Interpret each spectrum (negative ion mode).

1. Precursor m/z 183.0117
68.9955 (48), 79.9571 (41), 112.9854 (40), 119.0500 (79, C8H7O- loss of O2S), 137.0115 (2), 183.0120 (100, C8H7O3S- (precursor))
Interpretation: The ion is C8H7O3S-. Possibly formed in the source. Estimated probability 0.97. Elutes at 0.9 min. CE 35.

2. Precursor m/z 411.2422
79.9570 (2), 96.9597 (26, HO4S-), 122.9753 (2, C2H3O4S-), 167.0015 (1), 411.2414 (100, C19H39O7S- (precursor))
Interpretation: C19H39O7S-; most likely C19H40O7S as [M-H]-. No structure assigned. Likely class: Organic sulfuric acids and derivatives. Estimated probability 0.85. Elutes at 0.9 min. CE 35.
Possible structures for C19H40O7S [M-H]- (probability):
2-[2-(2-tridecoxyethoxy)ethoxy]ethyl hydrogen sulfate, CCCCCCCCCCCCCOCCOCCOCCOS(=O)(=O)O (0.41)
CCCCCC(CC)OCC(OOS(=O)(=O)O)C(O)C(CC)CCCCC (0.06)
not listed (0.53)

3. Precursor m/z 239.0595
74.9905 (13, C2H3OS- loss of C6H12O5), 91.0218 (10, C3H7OS- loss of C5H8O5), 93.0010 (6, C2H5O2S- loss of C6H10O4), 149.0093 (11, C4H5O6- loss of C4H10S), 206.9965 (4), 223.0279 (100, C7H11O6S- loss of CH4)
Interpretation: Best formula C8H16O6S as [M-H]-; not identified further. Elutes at 0.9 min. CE 35.

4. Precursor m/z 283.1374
79.9573 (1), 155.9885 (1), 170.0040 (2), 183.0119 (54, C8H7O3S- loss of C7H16), 184.0198 (13, C8H8O3S-•), 197.0276 (5, C9H9O3S- loss of C6H14), 198.0355 (3), 219.1387 (2), 283.1368 (100, C15H23O3S- (precursor))
Interpretation: C15H23O3S-; most likely C15H24O3S as [M-H]-. No structure assigned. Likely class: Benzene and substituted derivatives. Estimated probability 0.98. Elutes at 1.0 min. CE 35.
Possible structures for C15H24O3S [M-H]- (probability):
4-nonan-2-ylbenzenesulfonic acid, CCCCCCCC(C)c1ccc(S(=O)(=O)O)cc1 (0.10)
4-(4,6-dimethylheptan-2-yl)benzenesulfonic acid, CC(C)CC(C)CC(C)c1ccc(S(=O)(=O)O)cc1 (0.04)
not listed (0.86)

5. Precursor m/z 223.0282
59.0136 (1), 59.9670 (2), 74.9905 (23, C2H3OS- loss of C5H8O5), 93.0010 (11, C2H5O2S- loss of C5H6O4), 96.9598 (3, HO4S- loss of C7H10O2), 149.0093 (24, C4H5O6- loss of C3H6S), 150.9884 (2), 151.0396 (1), 166.0631 (2), 195.1387 (1), 206.9966 (8, C6H7O6S- loss of CH4), 223.0279 (100, C7H11O6S- (precursor))
Interpretation: Precursor ion composition C7H11O6S-; no structure assigned. Co-elutes with scan 3, which gives this ion as a fragment: possibly formed in the source. Elutes at 0.9 min. CE 35.

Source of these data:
Source: Homo sapiens
MS platform: Thermo Orbitrap Fusion Lumos Tribrid
Clinical group: leukemia
Method: HILIC negative mode
Material: pre-infusion CD19 CAR-T cells
Sample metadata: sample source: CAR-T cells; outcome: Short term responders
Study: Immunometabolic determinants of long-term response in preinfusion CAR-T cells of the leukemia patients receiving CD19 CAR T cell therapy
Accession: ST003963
